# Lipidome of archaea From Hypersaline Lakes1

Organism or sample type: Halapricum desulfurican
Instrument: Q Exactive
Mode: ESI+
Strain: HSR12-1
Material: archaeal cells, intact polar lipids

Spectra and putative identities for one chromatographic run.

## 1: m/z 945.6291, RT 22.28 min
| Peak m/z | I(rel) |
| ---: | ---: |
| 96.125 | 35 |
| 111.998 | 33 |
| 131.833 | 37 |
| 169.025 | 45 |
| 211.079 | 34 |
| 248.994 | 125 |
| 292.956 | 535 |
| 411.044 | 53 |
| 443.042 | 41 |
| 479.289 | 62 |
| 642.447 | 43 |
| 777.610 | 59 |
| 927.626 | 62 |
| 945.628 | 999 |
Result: No annotation.

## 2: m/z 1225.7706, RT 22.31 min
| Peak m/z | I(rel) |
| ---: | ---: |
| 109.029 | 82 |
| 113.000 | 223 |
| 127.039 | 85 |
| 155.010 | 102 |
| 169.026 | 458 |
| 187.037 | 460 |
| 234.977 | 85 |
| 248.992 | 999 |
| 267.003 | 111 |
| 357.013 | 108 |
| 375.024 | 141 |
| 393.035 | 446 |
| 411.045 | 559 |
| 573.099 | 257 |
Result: Unknown.

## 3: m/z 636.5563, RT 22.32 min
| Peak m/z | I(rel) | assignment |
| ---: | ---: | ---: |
| 67.055 | 45 | C5H7+ |
| 69.071 | 54 | C5H9+ |
| 81.070 | 99 | C6H9+ |
| 83.086 | 60 | C6H11+ |
| 95.086 | 96 | C7H11+ |
| 97.102 | 53 | C7H13+ |
| 109.102 | 75 | C8H13+ |
| 123.117 | 54 | C9H15+ |
| 245.227 | 47 | C18H29+ |
| 263.237 | 72 | C18H31O+ |
| 337.274 | 825 |  |
| 339.289 | 999 |  |
| 601.520 | 637 |  |
| 619.528 | 62 |  |
Result: [M+NH4]+ of DG 18:1_18:2, C39H70O5 (rule-based lipid annotation).

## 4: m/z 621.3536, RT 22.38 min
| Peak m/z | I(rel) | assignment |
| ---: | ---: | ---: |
| 57.071 | 167 | C4H9+ |
| 71.086 | 217 | C5H11+ |
| 85.102 | 158 | C6H13+ |
| 98.985 | 68 | H4O4P+ |
| 113.000 | 120 | CH6O4P+ |
| 155.011 | 246 | C3H8O5P+ |
| 169.026 | 335 | C4H10O5P+ |
| 184.970 | 61 |  |
| 187.037 | 93 | C4H12O6P+ |
| 234.977 | 102 | C3H9O8P2+ |
| 248.993 | 999 | C4H11O8P2+ |
| 267.003 | 88 | C4H13O9P2+ |
| 603.341 | 145 |  |
| 621.352 | 107 | precursor |
Result: Ion C27H59O11P2+, likely [M+H]+ of C27H58O11P2; structure open. Confidence 0.94.

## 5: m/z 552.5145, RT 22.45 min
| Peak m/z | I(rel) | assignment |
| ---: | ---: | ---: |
| 69.071 | 233 | C5H9+ |
| 81.071 | 999 | C6H9+ |
| 95.086 | 682 | C7H11+ |
| 107.086 | 220 | C8H11+ |
| 109.102 | 539 | C8H13+ |
| 121.101 | 527 | C9H13+ |
| 123.117 | 416 | C9H15+ |
| 135.117 | 394 | C10H15+ |
| 137.133 | 227 | C10H17+ |
| 149.133 | 496 | C11H17+ |
| 161.133 | 255 | C12H17+ |
| 163.148 | 379 | C12H19+ |
| 177.164 | 237 | C13H21+ |
| 552.509 | 200 |  |
Result: Ion formula C38H66NO+; adduct and structure open. Class: Prenol lipids. Confidence 0.92.

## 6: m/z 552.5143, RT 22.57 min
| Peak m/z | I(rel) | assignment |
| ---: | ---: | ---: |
| 69.071 | 261 | C5H9+ |
| 81.071 | 999 | C6H9+ |
| 95.086 | 815 | C7H11+ |
| 107.086 | 341 | C8H11+ |
| 109.102 | 701 | C8H13+ |
| 121.101 | 599 | C9H13+ |
| 123.117 | 459 | C9H15+ |
| 135.117 | 395 | C10H15+ |
| 137.133 | 279 | C10H17+ |
| 149.133 | 594 | C11H17+ |
| 161.133 | 262 | C12H17+ |
| 163.148 | 438 | C12H19+ |
| 175.148 | 216 | C13H19+ |
| 189.164 | 215 | C14H21+ |
Result: Ion formula C38H66NO+; adduct and structure open. Class: Prenol lipids. Confidence 0.92.

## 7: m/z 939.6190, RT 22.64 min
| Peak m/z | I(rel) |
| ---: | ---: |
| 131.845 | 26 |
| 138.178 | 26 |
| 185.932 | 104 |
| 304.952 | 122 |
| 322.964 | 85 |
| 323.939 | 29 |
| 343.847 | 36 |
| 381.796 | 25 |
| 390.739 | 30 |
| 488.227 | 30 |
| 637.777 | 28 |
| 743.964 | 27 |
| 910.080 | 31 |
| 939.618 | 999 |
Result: No annotation.

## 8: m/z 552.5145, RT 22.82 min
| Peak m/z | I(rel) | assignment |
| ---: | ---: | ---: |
| 69.071 | 280 | C5H9+ |
| 81.071 | 999 | C6H9+ |
| 95.086 | 837 | C7H11+ |
| 107.086 | 423 | C8H11+ |
| 109.102 | 630 | C8H13+ |
| 121.102 | 627 | C9H13+ |
| 123.117 | 456 | C9H15+ |
| 135.117 | 355 | C10H15+ |
| 137.133 | 367 | C10H17+ |
| 149.133 | 656 | C11H17+ |
| 161.133 | 240 | C12H17+ |
| 163.148 | 402 | C12H19+ |
| 189.164 | 244 | C14H21+ |
| 552.512 | 291 | precursor |
Result: Ion formula C38H66NO+; adduct and structure open. Class: Prenol lipids. Confidence 0.92.

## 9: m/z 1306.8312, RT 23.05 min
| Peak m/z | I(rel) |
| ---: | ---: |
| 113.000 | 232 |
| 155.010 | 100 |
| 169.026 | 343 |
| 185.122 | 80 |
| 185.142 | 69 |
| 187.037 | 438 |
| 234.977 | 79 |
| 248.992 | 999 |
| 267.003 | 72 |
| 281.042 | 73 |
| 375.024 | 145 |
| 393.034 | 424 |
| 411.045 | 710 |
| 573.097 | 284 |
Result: No annotation.

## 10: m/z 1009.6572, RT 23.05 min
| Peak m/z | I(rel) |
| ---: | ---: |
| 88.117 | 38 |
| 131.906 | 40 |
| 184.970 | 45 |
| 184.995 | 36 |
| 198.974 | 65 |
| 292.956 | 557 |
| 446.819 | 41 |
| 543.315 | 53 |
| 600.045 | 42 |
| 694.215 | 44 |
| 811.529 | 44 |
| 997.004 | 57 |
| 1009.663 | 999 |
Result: Unassigned.

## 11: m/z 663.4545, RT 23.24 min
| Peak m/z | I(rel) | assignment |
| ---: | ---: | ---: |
| 439.205 | 248 | C26H32O4P+ |
| 495.267 | 999 |  |
| 551.250 | 51 |  |
| 551.329 | 766 | C34H48O4P+ |
| 607.392 | 697 |  |
| 663.453 | 614 | precursor |
Result: Tris(2,4-di-tert-butylphenyl)phosphate, C42H63O4P, [M+H]+, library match (level 2). SMILES CC(C)(C)c1ccc(OP(=O)(Oc2ccc(C(C)(C)C)cc2C(C)(C)C)Oc2ccc(C(C)(C)C)cc2C(C)(C)C)c(C(C)(C)C)c1

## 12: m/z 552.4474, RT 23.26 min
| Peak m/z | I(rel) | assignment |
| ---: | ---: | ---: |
| 57.034 | 131 | C3H5O+ |
| 57.071 | 673 | C4H9+ |
| 71.086 | 999 | C5H11+ |
| 75.045 | 195 | C3H7O2+ |
| 85.102 | 753 | C6H13+ |
| 93.055 | 539 | C3H9O3+ |
| 99.117 | 271 | C7H15+ |
| 113.133 | 225 | C8H17+ |
| 127.148 | 133 | C9H19+ |
| 141.164 | 164 | C10H21+ |
| 169.195 | 139 | C12H25+ |
| 183.211 | 118 | C13H27+ |
| 197.226 | 102 |  |
| 373.368 | 410 | C23H49O3+ |
Result: Lipid MGMG O-20:0 (C29H58O8, [M+NH4]+); chains and positions are not fixed. Confidence 0.90.
